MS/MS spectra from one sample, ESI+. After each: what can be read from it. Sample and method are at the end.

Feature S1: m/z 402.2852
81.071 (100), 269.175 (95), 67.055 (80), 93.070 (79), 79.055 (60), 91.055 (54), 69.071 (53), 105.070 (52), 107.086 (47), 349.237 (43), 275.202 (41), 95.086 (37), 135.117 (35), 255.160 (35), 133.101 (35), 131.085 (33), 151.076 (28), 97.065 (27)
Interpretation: Assigned ions: 269.175 C15H25O4+, 81.071 C6H9+. Ion C21H40NO6+, likely [M+NH4]+ of C21H36O6; structure open. Energy setting: 27.5.

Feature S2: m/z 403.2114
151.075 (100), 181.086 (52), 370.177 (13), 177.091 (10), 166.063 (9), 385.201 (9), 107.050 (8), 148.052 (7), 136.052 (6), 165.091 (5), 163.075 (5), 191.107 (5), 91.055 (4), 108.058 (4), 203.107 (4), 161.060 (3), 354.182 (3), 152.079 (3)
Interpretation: Ion formula C23H31O6+; adduct and structure open. Energy setting: 27.5.

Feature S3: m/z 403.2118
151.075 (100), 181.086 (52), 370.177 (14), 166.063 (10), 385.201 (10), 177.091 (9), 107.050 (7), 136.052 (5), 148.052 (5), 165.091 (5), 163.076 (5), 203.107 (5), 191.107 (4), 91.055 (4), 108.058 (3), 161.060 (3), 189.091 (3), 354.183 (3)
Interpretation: Ion formula C23H31O6+; adduct and structure open. Energy setting: 27.5.

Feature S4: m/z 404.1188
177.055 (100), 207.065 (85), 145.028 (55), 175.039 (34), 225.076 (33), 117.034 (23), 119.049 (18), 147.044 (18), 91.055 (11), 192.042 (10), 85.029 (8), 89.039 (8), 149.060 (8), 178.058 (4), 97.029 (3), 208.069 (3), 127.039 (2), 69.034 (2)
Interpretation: Fragments: 225.076 C11H13O5+, 207.065 C11H11O4+, 177.055 C10H9O3+, 175.039 C10H7O3+, 145.028 C9H5O2+, 117.034 C8H5O+. Ion formula C16H22NO11+; adduct and structure open. Energy setting: 27.5.

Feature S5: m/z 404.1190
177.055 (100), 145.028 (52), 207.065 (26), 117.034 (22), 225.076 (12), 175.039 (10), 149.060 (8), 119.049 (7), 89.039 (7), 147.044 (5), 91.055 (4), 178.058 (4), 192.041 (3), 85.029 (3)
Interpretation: Assigned ions: 177.055 C10H9O3+, 145.028 C9H5O2+. Ion formula C16H22NO11+; adduct and structure open. Energy setting: 27.5.

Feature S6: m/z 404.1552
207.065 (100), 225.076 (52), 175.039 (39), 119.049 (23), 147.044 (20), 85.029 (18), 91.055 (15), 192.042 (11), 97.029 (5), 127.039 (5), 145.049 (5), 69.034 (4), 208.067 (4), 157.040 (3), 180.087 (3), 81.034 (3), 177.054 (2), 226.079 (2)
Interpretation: Ion C17H26NO10+, likely [M+NH4]+ of C17H22O10; structure open. Energy setting: 27.5.
Structure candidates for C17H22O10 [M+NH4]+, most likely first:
  Sinapic acid O-glucoside, COc1cc(C=CC(=O)O)cc(OC)c1OC1OC(CO)C(O)C(O)C1O: 44%
  Sinapoylhexoside, COc1cc(C=CC(=O)OC2OC(CO)C(O)C(O)C2O)cc(OC)c1O: 40%
  something else: 16%

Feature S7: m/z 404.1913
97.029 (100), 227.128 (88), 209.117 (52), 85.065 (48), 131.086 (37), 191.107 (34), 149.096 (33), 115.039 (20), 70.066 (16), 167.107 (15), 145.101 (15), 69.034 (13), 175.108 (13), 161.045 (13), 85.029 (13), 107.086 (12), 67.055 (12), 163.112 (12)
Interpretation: Ion C18H30NO9+, likely [M+NH4]+ of C18H26O9; structure open. Energy setting: 27.5.

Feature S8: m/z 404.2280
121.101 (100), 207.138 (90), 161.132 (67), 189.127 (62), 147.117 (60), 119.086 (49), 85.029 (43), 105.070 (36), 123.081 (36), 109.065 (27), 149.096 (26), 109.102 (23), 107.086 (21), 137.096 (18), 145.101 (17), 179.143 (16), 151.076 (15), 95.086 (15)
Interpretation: Peaks explained: 207.138 C13H19O2+, 121.101 C9H13+. Ion C19H34NO8+, likely [M+NH4]+ of C19H30O8; structure open. Energy setting: 27.5.

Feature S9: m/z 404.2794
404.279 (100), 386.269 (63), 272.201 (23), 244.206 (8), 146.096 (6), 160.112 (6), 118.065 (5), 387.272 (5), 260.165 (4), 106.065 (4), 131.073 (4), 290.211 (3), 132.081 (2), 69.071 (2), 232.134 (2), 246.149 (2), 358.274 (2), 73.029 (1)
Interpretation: Fragments: 386.269 C24H36NO3+, 272.201 C18H26NO+, 244.206 C17H26N+, 160.112 C11H14N+, 146.096 C10H12N+, 118.065 C8H8N+. Ion formula C24H38NO4+; adduct and structure open. Energy setting: 27.5.

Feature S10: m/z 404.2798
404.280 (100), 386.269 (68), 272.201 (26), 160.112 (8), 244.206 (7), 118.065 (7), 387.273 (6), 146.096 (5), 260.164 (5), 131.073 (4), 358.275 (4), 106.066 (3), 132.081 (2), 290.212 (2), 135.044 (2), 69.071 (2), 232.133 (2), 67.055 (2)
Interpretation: Fragments: 386.269 C24H36NO3+, 272.201 C18H26NO+, 244.206 C17H26N+, 160.112 C11H14N+, 146.096 C10H12N+, 118.065 C8H8N+. Ion formula C24H38NO4+; adduct and structure open. Energy setting: 27.5.

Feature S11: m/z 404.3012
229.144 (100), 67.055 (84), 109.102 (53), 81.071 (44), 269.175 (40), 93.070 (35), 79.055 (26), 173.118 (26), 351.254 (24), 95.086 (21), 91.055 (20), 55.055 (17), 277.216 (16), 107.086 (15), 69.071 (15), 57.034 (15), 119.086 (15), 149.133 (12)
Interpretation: Fragments: 229.144 C12H21O4+, 109.102 C8H13+, 81.071 C6H9+, 67.055 C5H7+. Ion C21H42NO6+, likely [M+NH4]+ of C21H38O6; structure open. Energy setting: 27.5.

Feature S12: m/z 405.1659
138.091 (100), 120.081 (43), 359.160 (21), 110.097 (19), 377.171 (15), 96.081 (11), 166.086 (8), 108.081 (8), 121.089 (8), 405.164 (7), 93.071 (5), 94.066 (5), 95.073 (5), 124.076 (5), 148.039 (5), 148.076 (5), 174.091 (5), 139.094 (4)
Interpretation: Ion C20H25N2O7+; neutral C20H24N2O7, RDBE 10; structure open. Energy setting: 27.5.

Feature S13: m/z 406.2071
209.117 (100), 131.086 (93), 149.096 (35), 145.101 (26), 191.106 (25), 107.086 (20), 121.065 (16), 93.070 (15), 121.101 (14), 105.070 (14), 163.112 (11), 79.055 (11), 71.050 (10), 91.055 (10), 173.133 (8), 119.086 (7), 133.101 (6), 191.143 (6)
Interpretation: Ion C18H32NO9+, likely [M+NH4]+ of C18H28O9; structure open. Likely class: Fatty Acyls. Energy setting: 27.5.
Structure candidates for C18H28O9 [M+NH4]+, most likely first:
  CC=CC(CC1C(=O)CCC1CC(=O)O)OC1OC(CO)C(O)C(O)C1O: 14%
  beta-Glucopyranosyl-11-hydroxyjasmonic acid, CC(C=CCC1C(=O)CCC1CC(=O)O)OC1OC(CO)C(O)C(O)C1O: 14%
  O=C(O)CC1CCC(=O)C1CCC=CCOC1OC(CO)C(O)C(O)C1O: 9%
  O=C(O)CC1CCC(=O)C1CC=CCCOC1C(CO)OC(O)C(O)C1O: 5%
  something else: 58%

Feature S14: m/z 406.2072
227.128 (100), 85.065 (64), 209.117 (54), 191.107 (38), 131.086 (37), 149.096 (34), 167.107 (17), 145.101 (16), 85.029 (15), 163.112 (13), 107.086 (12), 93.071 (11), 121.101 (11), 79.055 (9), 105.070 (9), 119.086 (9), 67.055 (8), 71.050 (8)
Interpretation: Assigned ions: 227.128 C12H19O4+, 209.117 C12H17O3+, 85.065 C5H9O+. 12:4+3O fatty acyl hexoside, C18H28O9, [M+NH4]+, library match (level 2). SMILES O1C(CO)C(O)C(O)C(O)C1OCCC=CCC1C(=O)CCC1CC(=O)O Isomers are not excluded. Energy setting: 27.5.

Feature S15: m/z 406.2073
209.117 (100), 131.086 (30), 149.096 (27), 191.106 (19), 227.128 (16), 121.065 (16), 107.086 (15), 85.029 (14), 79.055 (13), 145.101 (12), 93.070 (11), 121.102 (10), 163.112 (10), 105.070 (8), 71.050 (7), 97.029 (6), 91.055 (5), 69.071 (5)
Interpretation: Fragments: 209.117 C12H17O3+, 131.086 C10H11+. Ion C18H32NO9+, likely [M+NH4]+ of C18H28O9; structure open. Energy setting: 27.5.
Structure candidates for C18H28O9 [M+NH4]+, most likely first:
  CC=CC(CC1C(=O)CCC1CC(=O)O)OC1OC(CO)C(O)C(O)C1O: 14%
  beta-Glucopyranosyl-11-hydroxyjasmonic acid, CC(C=CCC1C(=O)CCC1CC(=O)O)OC1OC(CO)C(O)C(O)C1O: 14%
  O=C(O)CC1CCC(=O)C1CCC=CCOC1OC(CO)C(O)C(O)C1O: 9%
  O=C(O)CC1CCC(=O)C1CC=CCCOC1C(CO)OC(O)C(O)C1O: 5%
  something else: 58%

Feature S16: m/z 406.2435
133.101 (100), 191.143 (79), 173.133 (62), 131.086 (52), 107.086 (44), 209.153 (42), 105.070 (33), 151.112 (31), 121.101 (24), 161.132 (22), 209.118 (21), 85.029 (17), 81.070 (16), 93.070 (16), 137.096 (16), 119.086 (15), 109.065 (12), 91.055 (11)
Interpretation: Fragments: 191.143 C13H19O+, 173.133 C13H17+, 133.101 C10H13+, 131.086 C10H11+. Ion C19H36NO8+, likely [M+NH4]+ of C19H32O8; structure open. Energy setting: 27.5.

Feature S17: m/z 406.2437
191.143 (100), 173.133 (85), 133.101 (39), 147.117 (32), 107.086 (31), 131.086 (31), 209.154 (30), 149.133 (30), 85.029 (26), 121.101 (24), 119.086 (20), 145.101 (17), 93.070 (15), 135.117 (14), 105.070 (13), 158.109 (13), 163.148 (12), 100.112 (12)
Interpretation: Fragment formulas: 191.143 C13H19O+, 173.133 C13H17+, 133.101 C10H13+. Ion formula C19H36NO8+; adduct and structure open. Energy setting: 27.5.

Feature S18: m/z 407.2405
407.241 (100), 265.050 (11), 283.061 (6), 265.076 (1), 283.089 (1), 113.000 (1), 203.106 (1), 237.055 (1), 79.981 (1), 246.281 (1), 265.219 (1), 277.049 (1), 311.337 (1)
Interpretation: Not annotated. Energy setting: 27.5.

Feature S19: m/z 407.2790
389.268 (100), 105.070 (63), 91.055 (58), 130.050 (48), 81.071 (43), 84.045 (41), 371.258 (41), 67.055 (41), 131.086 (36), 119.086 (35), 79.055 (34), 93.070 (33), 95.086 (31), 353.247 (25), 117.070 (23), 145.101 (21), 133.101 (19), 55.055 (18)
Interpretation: Peaks explained: 389.268 C24H37O4+, 105.070 C8H9+. Ion formula C24H39O5+; adduct and structure open. Energy setting: 27.5.

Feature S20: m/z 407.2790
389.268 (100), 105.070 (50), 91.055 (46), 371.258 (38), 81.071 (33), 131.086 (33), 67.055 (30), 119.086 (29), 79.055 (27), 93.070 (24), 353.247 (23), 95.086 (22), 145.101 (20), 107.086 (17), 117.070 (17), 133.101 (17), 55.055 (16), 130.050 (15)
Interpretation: Peaks explained: 389.268 C24H37O4+, 105.070 C8H9+. Ion formula C24H39O5+; adduct and structure open. Energy setting: 27.5.

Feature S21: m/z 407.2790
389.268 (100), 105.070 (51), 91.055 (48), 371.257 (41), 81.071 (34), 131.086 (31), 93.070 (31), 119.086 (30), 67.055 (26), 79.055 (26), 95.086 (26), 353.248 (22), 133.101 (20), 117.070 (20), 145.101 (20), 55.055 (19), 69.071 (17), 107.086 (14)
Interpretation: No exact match. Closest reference: alprostadil, CCCCCC(O)C=CC1C(O)CC(=O)C1CCCCCCC(=O)O ([M+H-H2O]+ 337.2373), shifted by +70.0419 (+C4H6O). Ion formula C24H39O5+. Treat the relationship as a lead only. Energy setting: 27.5.

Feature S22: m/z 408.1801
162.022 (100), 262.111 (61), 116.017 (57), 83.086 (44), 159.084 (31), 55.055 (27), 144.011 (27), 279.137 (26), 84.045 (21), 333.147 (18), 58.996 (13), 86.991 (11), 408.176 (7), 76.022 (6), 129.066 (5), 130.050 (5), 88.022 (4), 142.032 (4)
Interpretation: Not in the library, but it fragments like S-hexyl-glutathione (CCCCCCSCC(NC(=O)CCC(N)C(=O)O)C(=O)NCC(=O)O) offset by +15.9949 = +O. Formula C16H29N3O7S, [M+H]+. The link is tentative. Energy setting: 27.5.

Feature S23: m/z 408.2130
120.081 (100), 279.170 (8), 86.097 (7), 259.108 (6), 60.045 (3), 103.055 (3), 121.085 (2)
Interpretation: Ion C20H30N3O6+, likely [M+H]+ of C20H29N3O6; structure open. Likely class: Carboxylic acids and derivatives. Energy setting: 27.5.

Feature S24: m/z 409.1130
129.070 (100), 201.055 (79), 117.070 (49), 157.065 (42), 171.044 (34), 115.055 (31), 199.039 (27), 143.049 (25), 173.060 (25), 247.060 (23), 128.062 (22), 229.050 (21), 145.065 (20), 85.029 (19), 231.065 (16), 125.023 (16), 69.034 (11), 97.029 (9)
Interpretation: Fragments: 201.055 C12H9O3+, 157.065 C11H9O+, 129.070 C10H9+, 117.070 C9H9+. Ion C19H21O10+, likely [M+H]+ of C19H20O10; structure open. Energy setting: 27.5.

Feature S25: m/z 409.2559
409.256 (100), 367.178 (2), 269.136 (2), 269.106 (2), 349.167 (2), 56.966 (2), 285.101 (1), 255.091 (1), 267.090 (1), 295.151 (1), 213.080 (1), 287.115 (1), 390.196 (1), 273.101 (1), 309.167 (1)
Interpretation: No annotation. Energy setting: 27.5.

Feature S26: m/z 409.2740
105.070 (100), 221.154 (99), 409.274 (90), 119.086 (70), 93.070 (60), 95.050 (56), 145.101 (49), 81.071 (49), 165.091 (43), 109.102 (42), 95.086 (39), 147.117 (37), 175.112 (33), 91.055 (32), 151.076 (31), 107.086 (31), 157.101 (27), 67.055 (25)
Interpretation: Ion formula C27H37O3+; adduct and structure open. Energy setting: 27.5.

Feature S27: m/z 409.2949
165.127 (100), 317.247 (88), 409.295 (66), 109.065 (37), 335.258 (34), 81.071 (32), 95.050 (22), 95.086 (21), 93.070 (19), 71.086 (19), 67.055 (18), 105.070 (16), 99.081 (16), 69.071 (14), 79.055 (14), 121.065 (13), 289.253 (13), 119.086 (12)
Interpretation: Ion C24H41O5+, likely [M+H]+ of C24H40O5; structure open. Energy setting: 27.5.

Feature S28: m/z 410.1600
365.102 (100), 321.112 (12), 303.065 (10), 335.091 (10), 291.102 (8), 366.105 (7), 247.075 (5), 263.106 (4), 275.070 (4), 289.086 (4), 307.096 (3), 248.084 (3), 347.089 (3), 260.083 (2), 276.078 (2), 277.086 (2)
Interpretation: No confident match or formula. Energy setting: 27.5.

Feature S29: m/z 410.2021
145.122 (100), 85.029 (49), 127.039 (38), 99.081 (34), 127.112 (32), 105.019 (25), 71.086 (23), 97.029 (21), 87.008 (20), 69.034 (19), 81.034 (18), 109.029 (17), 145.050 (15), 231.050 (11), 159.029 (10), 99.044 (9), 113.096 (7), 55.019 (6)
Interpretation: Peaks explained: 145.122 C8H17O2+, 127.039 C6H7O3+, 99.081 C6H11O+, 85.029 C4H5O2+. Ion C17H32NO10+, likely [M+NH4]+ of C17H28O10; structure open. Energy setting: 27.5.
Structure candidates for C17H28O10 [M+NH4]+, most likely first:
  CCCCCC(=O)CCOC1OC(COC(=O)CC(=O)O)C(O)C(O)C1O (in silico): 21%
  something else: 79%

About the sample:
Source given for the study: Rostellularia procumbens
Instrument: Q Exactive
Study: Reference metabolome of Rostellularia procumbens, several tissues, redundant spectra removed
